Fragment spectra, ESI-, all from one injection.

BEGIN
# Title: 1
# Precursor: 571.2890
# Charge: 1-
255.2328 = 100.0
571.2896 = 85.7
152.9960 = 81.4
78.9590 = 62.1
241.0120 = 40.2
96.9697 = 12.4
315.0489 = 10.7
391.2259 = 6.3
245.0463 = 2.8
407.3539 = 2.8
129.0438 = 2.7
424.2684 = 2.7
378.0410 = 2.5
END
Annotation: lysophosphatidylinositol; LPI 16:0; C25H49O12P; [M-H]-. RT 9.7 min. CE 40.
Annotated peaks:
  m/z 78.9590 O3P-
  m/z 96.9697 H2O4P-
  m/z 152.9960 C3H6O5P-
  m/z 241.0120 C6H10O8P-
  m/z 255.2328 C16H31O2-
  m/z 315.0489 C9H16O10P-
  m/z 391.2259 C19H36O6P-
  m/z 571.2896 C25H48O12P- precursor

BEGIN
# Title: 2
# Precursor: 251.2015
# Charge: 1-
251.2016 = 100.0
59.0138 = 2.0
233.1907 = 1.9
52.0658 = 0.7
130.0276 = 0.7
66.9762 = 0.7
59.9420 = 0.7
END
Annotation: Ion formula C16H27O2-; adduct and structure open. Estimated probability 0.95. RT 9.6 min. CE 40.
Annotated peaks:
  m/z 59.0138 C2H3O2-
  m/z 233.1907 C16H25O- loss of H2O
  m/z 251.2016 C16H27O2- precursor

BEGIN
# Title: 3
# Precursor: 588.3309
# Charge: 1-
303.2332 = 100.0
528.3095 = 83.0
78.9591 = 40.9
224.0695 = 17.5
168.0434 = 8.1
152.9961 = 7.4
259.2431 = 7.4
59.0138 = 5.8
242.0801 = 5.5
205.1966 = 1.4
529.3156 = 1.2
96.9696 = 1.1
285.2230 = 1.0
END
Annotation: Lipid: LPC 20:4 (C28H50NO7P, [M+HCOO]-). The chain is known only by its carbons and double bonds. RT 9.8 min. CE 40.
Annotated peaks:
  m/z 59.0138 C2H3O2-
  m/z 78.9591 O3P-
  m/z 152.9961 C3H6O5P-
  m/z 168.0434 C4H11NO4P-
  m/z 224.0695 C7H15NO5P-
  m/z 242.0801 C7H17NO6P-
  m/z 259.2431 C19H31-
  m/z 303.2332 C20H31O2-
  m/z 528.3095 C27H47NO7P- loss of C2H4O2

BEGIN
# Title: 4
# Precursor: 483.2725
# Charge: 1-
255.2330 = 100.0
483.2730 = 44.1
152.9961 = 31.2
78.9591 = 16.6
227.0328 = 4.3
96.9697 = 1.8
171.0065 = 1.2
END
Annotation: Level 3: LPG 16:0 | C22H45O9P | [M-H]-. The spectrum gives chain length, not branching or attachment site. RT 9.7 min. CE 40.
Annotated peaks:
  m/z 78.9591 O3P-
  m/z 152.9961 C3H6O5P-
  m/z 227.0328 C6H12O7P-
  m/z 255.2330 C16H31O2-
  m/z 483.2730 C22H44O9P- precursor

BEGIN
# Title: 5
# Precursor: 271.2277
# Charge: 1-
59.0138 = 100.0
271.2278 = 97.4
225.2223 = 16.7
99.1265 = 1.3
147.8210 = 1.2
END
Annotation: Ion formula C16H31O3-; adduct and structure open. Estimated probability 0.98. RT 9.6 min. CE 40.
Annotated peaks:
  m/z 59.0138 C2H3O2-
  m/z 225.2223 C15H29O- loss of CH2O2
  m/z 271.2278 C16H31O3- precursor

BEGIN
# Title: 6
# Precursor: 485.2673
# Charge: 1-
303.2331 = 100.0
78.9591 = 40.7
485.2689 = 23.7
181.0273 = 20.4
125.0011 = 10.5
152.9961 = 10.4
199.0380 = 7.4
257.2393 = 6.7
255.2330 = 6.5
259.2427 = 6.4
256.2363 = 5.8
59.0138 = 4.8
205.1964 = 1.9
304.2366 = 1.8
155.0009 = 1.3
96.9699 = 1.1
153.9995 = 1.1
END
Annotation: Ion formula C25H42O7P-; adduct and structure open. Likely class: Glycerophospholipids. Estimated probability 0.98. RT 9.8 min. CE 40.
Annotated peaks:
  m/z 59.0138 C2H3O2-
  m/z 78.9591 O3P-
  m/z 125.0011 C2H6O4P-
  m/z 152.9961 C3H6O5P-
  m/z 181.0273 C5H10O5P-
  m/z 199.0380 C5H12O6P-
  m/z 255.2330 C16H31O2-
  m/z 259.2427 C19H31-
  m/z 303.2331 C20H31O2-
  m/z 485.2689 C25H42O7P- precursor

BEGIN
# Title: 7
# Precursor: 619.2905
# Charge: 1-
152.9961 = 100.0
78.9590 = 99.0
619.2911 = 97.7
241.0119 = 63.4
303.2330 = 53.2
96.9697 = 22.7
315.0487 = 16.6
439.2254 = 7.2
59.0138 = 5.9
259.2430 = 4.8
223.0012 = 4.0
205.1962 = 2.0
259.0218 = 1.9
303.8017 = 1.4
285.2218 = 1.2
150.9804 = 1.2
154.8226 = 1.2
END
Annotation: [M-H]- of LPI 20:4, C29H49O12P (rule-based lipid annotation). The chain is known only by its carbons and double bonds. RT 9.5 min. CE 40.
Annotated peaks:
  m/z 59.0138 C2H3O2-
  m/z 78.9590 O3P-
  m/z 96.9697 H2O4P-
  m/z 152.9961 C3H6O5P-
  m/z 223.0012 C6H8O7P-
  m/z 241.0119 C6H10O8P-
  m/z 259.2430 C19H31-
  m/z 303.2330 C20H31O2-
  m/z 315.0487 C9H16O10P-
  m/z 439.2254 C23H36O6P-
  m/z 619.2911 C29H48O12P- precursor

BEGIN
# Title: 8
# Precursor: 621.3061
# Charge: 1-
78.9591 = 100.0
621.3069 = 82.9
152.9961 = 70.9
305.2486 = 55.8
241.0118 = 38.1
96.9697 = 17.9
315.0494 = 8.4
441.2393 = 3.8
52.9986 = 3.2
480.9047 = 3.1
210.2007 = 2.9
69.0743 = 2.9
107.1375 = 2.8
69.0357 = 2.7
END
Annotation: Level 3: LPI 20:3 | C29H51O12P | [M-H]-. RT 9.7 min. CE 40.
Annotated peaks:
  m/z 78.9591 O3P-
  m/z 96.9697 H2O4P-
  m/z 152.9961 C3H6O5P-
  m/z 241.0118 C6H10O8P-
  m/z 305.2486 C20H33O2-
  m/z 315.0494 C9H16O10P-
  m/z 621.3069 C29H50O12P- precursor

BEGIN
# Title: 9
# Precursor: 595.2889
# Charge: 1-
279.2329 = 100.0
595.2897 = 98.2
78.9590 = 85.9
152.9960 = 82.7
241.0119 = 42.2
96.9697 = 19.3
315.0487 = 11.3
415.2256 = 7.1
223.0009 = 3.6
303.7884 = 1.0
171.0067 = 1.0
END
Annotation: Lipid: LPI 18:2 (C27H49O12P, [M-H]-). The chain is known only by its carbons and double bonds. RT 9.5 min. CE 40.
Annotated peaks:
  m/z 78.9590 O3P-
  m/z 96.9697 H2O4P-
  m/z 152.9960 C3H6O5P-
  m/z 241.0119 C6H10O8P-
  m/z 279.2329 C18H31O2-
  m/z 315.0487 C9H16O10P-
  m/z 415.2256 C21H36O6P-
  m/z 595.2897 C27H48O12P- precursor

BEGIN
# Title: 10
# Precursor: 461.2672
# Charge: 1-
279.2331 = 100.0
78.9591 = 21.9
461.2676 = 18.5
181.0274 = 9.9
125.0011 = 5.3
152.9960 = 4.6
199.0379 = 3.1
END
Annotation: Likely formula C23H43O7P ([M-H]-, ion C23H42O7P-). Likely class: Glycerophospholipids. Estimated probability 0.99. RT 9.8 min. CE 40.
Annotated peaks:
  m/z 78.9591 O3P-
  m/z 125.0011 C2H6O4P-
  m/z 152.9960 C3H6O5P-
  m/z 181.0274 C5H10O5P-
  m/z 279.2331 C18H31O2-
  m/z 461.2676 C23H42O7P- precursor
Chance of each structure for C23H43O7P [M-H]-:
  CCCCCC=CCC=CCCCCCCCC(=O)OCC(O)COP(=O)(O)OCC, p=50%
  CCCCCC=CCC=CCCCCCCCC(=O)OC(CO)COP(=O)(O)OCC (in silico), p=4%
  none of these, p=46%

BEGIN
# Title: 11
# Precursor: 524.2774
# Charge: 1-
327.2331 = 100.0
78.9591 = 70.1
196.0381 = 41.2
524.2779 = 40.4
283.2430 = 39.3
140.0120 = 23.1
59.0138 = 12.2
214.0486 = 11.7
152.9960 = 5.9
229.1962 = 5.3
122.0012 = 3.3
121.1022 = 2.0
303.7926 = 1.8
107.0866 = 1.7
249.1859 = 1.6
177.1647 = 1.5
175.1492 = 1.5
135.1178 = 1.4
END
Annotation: lysophosphatidylethanolamine; LPE 22:6; C27H44NO7P; [M-H]-. RT 9.8 min. CE 40.
Annotated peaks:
  m/z 59.0138 C2H3O2-
  m/z 78.9591 O3P-
  m/z 140.0120 C2H7NO4P-
  m/z 152.9960 C3H6O5P-
  m/z 196.0381 C5H11NO5P-
  m/z 214.0486 C5H13NO6P-
  m/z 229.1962 C17H25-
  m/z 283.2430 C21H31-
  m/z 327.2331 C22H31O2-
  m/z 524.2779 C27H43NO7P- precursor

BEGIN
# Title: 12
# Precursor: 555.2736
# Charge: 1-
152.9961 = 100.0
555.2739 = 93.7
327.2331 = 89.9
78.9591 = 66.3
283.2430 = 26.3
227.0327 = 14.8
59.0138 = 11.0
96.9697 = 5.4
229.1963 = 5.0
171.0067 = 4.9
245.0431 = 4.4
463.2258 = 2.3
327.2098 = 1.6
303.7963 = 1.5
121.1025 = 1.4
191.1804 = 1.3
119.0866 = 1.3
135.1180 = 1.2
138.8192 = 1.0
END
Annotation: Lipid: LPG 22:6 (C28H45O9P, [M-H]-). The chain is known only by its carbons and double bonds. RT 9.5 min. CE 40.
Annotated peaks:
  m/z 59.0138 C2H3O2-
  m/z 78.9591 O3P-
  m/z 96.9697 H2O4P-
  m/z 152.9961 C3H6O5P-
  m/z 171.0067 C3H8O6P-
  m/z 227.0327 C6H12O7P-
  m/z 229.1963 C17H25-
  m/z 245.0431 C6H14O8P-
  m/z 283.2430 C21H31-
  m/z 327.2331 C22H31O2-
  m/z 555.2739 C28H44O9P- precursor

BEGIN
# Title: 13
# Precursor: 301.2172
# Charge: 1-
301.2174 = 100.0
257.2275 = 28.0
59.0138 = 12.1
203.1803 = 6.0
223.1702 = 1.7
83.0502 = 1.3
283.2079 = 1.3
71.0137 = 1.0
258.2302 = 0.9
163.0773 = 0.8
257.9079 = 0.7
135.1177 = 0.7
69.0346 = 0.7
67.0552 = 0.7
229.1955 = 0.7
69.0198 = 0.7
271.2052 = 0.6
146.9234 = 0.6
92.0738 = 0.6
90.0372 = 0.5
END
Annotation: Lipid FA 20:5 (C20H30O2, [M-H]-); chains and positions are not fixed. Estimated probability 0.91. RT 9.8 min. CE 40.
Annotated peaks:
  m/z 59.0138 C2H3O2-
  m/z 83.0502 C5H7O-
  m/z 203.1803 C15H23- loss of C5H6O2
  m/z 223.1702 C14H23O2- loss of C6H6
  m/z 257.2275 C19H29- loss of CO2
  m/z 283.2079 C20H27O- loss of H2O
  m/z 301.2174 C20H29O2- precursor

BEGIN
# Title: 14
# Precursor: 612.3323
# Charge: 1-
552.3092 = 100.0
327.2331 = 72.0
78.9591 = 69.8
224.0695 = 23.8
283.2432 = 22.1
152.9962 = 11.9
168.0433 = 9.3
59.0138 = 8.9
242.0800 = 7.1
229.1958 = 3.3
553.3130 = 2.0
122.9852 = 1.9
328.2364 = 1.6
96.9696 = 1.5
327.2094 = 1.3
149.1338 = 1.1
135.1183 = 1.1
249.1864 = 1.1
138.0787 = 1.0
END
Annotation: Lipid: LPC 22:6 (C30H50NO7P, [M+HCOO]-). Double-bond position and branching are not determined. RT 9.8 min. CE 40.
Annotated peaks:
  m/z 59.0138 C2H3O2-
  m/z 78.9591 O3P-
  m/z 152.9962 C3H6O5P-
  m/z 168.0433 C4H11NO4P-
  m/z 224.0695 C7H15NO5P-
  m/z 242.0800 C7H17NO6P-
  m/z 283.2432 C21H31-
  m/z 327.2331 C22H31O2-
  m/z 552.3092 C29H47NO7P- loss of C2H4O2

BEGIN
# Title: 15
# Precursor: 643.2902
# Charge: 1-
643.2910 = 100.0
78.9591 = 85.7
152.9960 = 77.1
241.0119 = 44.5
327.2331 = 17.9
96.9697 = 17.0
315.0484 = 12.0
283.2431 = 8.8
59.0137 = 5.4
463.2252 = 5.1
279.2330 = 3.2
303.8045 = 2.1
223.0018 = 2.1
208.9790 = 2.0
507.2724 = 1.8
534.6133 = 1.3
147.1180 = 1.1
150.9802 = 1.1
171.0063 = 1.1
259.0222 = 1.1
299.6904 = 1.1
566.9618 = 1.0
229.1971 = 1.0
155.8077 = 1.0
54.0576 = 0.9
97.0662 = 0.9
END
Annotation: Fragments are those of a lysophosphatidylinositol. Mass fits LPI 22:6, C31H49O12P, as [M-H]-. RT 9.5 min. CE 40.
Annotated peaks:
  m/z 59.0137 C2H3O2-
  m/z 78.9591 O3P-
  m/z 96.9697 H2O4P-
  m/z 152.9960 C3H6O5P-
  m/z 241.0119 C6H10O8P-
  m/z 283.2431 C21H31-
  m/z 315.0484 C9H16O10P-
  m/z 327.2331 C22H31O2-
  m/z 463.2252 C25H36O6P-
  m/z 643.2910 C31H48O12P- precursor

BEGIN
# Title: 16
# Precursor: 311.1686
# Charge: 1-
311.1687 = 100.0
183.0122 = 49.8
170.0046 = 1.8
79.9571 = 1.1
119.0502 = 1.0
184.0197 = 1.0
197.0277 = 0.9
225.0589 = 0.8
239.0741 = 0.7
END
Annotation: Likely formula C17H28O3S ([M-H]-, ion C17H27O3S-). Likely class: Benzene and substituted derivatives. Estimated probability 0.99. RT 9.2 min. CE 40.
Annotated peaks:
  m/z 183.0122 C8H7O3S-
  m/z 311.1687 C17H27O3S- precursor
Chance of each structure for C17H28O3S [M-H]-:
  4-undecan-3-ylbenzenesulfonic acid, CCCCCCCCC(CC)c1ccc(S(=O)(=O)O)cc1, p=13%
  4-undecan-6-ylbenzenesulfonic acid, CCCCCC(CCCCC)c1ccc(S(=O)(=O)O)cc1, p=11%
  C11-LAS, CCCCCCC(CCCC)c1ccc(S(=O)(=O)O)cc1, p=7%
  4-undecan-2-ylbenzenesulfonic acid, CCCCCCCCCC(C)c1ccc(S(=O)(=O)O)cc1, p=7%
  none of these, p=62%

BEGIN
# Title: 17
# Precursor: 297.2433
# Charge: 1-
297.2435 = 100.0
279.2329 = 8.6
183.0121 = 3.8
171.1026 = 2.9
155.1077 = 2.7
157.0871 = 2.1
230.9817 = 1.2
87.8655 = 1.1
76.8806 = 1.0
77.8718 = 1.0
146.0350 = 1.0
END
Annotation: Likely formula C18H34O3 ([M-H]-, ion C18H33O3-). Likely class: Fatty Acyls. Estimated probability 0.95. RT 9.2 min. CE 40.
Annotated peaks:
  m/z 155.1077 C9H15O2-
  m/z 157.0871 C8H13O3-
  m/z 171.1026 C9H15O3-
  m/z 279.2329 C18H31O2- loss of H2O
  m/z 297.2435 C18H33O3- precursor
Chance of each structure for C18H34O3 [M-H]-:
  FA 18:1+1O, CCCCCCCCC1OC1CCCCCCCC(=O)O, p=30%
  8-(4-heptyloxetan-2-yl)octanoic acid, CCCCCCCC1CC(CCCCCCCC(=O)O)O1, p=4%
  none of these, p=66%

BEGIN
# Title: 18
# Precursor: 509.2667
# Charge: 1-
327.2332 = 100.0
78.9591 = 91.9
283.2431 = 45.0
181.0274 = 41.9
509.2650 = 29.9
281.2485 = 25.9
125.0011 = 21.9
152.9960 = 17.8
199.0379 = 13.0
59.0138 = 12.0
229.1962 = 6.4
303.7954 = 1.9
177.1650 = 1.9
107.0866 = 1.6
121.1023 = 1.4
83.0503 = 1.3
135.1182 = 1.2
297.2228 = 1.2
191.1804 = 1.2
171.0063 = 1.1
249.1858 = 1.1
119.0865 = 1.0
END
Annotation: Best ion formula, uncertain: C27H42O7P-. Estimated probability 0.87. RT 9.7 min. CE 40.
Annotated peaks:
  m/z 59.0138 C2H3O2-
  m/z 78.9591 O3P-
  m/z 125.0011 C2H6O4P-
  m/z 152.9960 C3H6O5P-
  m/z 181.0274 C5H10O5P-
  m/z 199.0379 C5H12O6P-
  m/z 229.1962 C17H25-
  m/z 281.2485 C18H33O2-
  m/z 283.2431 C21H31-
  m/z 327.2332 C22H31O2-
  m/z 509.2650 C27H42O7P- precursor

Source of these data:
Source: Homo sapiens
Mass spectrometer: Thermo Q Exactive HF-X Orbitrap
Treatment: beta-glucan plus physiologic carbon sources
Material: monocytes (cultured cells)
Method: reversed phase C18, negative mode
Run details: chromatography: Reversed phase; ACQUITY UPLC BEH C18 (100 x 2.1mm,1.7um); sample source: Cultured cells
Study: Lactate activates trained immunity by fueling the tricarboxylic acid cycle and regulating histone lactylation
Accession: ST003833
